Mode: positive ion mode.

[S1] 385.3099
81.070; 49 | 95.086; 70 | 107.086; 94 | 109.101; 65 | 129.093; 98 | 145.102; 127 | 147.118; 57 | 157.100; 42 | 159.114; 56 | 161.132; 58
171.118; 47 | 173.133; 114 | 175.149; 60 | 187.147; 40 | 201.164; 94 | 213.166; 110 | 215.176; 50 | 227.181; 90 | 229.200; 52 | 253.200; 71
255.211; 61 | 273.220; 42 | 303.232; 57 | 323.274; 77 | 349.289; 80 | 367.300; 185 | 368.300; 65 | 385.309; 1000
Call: Tentative composition C26H41O2+. Retention time: 4.5 min.

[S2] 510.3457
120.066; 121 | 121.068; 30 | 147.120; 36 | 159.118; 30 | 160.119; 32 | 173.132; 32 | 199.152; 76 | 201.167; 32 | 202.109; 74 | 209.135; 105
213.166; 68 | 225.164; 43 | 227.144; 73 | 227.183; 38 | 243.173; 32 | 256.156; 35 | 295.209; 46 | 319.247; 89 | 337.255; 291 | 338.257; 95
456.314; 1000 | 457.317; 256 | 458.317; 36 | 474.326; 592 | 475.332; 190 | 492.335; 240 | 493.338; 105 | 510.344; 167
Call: The precursor loses H4O2 (two waters) to 474.326. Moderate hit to Thr-CA, CC(O)C(NC(=O)CCC(C)C1CCC2C3C(O)CC4CC(O)CCC4(C)C3CC(O)C12C)C(=O)O; C28H47NO7 as [M+H]+. The formula is firmer than the structure. Alternative with the same formula: Thr-bMCA (CC(O)C(NC(=O)CCC(C)C1CCC2C3C(O)C(O)C4CC(O)CCC4(C)C3CCC12C)C(=O)O). Retention time: 4.1 min.

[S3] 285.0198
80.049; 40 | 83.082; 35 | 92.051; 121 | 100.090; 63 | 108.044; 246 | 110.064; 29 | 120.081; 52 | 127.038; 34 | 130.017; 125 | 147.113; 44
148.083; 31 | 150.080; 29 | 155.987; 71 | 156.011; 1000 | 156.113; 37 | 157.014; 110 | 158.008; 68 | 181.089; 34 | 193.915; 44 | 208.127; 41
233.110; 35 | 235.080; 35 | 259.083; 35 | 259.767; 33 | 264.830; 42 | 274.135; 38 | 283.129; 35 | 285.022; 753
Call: Ion formula C10H10ClN4O2S+; adduct and structure open. Likely class: Benzene and substituted derivatives. Retention time: 2.5 min.

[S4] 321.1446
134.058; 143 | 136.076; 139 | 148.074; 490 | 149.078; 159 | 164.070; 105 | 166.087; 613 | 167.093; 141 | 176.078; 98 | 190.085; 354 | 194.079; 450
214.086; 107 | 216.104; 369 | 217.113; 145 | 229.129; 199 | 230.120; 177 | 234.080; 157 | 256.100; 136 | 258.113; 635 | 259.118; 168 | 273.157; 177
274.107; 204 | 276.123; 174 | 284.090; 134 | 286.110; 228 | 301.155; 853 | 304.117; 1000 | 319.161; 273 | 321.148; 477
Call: Main product ions: 304.117 C16H18NO5+, 258.113 C15H16NO3+, 166.087 C9H12NO2+. Ion formula C16H21N2O5+; adduct and structure open. Retention time: 3.3 min.

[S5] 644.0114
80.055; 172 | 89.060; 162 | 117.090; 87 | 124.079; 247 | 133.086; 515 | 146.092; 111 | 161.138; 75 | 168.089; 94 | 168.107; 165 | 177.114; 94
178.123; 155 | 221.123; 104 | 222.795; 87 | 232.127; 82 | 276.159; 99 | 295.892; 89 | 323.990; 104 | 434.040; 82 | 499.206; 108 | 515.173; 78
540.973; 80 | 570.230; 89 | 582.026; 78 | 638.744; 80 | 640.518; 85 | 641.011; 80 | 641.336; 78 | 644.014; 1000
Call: Unassigned. Retention time: 4.7 min.

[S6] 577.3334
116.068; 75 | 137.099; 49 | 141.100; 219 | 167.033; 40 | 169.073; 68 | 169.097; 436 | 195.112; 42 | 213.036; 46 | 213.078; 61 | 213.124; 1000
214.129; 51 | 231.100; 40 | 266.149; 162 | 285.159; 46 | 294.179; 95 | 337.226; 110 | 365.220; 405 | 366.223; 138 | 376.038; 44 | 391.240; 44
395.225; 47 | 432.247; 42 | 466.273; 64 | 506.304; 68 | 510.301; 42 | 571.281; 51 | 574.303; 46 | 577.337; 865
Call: Ion C28H45N6O7+, likely [M+H]+ of C28H44N6O7; structure open. Retention time: 2.2 min.
Candidates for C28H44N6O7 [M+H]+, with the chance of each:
- CC(N)C(=O)N1CCCC1C(=O)N1CCCC1C(=O)NC(C(=O)N1CCCC1C(=O)N1CCCC1C(=O)O)C(C)C (in silico), p=19%
- not listed, p=81%

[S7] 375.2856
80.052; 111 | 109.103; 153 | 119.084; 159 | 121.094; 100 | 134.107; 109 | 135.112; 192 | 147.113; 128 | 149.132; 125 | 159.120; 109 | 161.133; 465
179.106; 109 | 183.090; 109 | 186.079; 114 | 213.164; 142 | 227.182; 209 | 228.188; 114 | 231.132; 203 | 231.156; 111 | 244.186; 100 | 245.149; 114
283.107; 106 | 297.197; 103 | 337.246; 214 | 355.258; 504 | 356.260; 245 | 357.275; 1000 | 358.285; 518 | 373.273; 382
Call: Level 4: C19H39N2O5+. Retention time: 4.4 min.

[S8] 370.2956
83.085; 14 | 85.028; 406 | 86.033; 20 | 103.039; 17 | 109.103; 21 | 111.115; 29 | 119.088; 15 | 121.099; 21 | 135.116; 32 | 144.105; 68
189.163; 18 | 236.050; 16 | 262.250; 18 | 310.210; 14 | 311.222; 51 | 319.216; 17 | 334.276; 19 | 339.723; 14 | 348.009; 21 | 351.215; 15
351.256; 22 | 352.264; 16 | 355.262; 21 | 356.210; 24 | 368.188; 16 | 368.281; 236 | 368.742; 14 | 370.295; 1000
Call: Ion formula C21H40NO4+; adduct and structure open. Retention time: 5.2 min.

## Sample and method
Sample origin: Homo sapiens
MS platform: impact
Sample metadata: time: day 2; material: feces; method: C18 reverse phase, ESI positive, Maxis Impact HD; clinical group: healthy; extract: ethanol-water (9:1)
Project: Malawi Legume Study
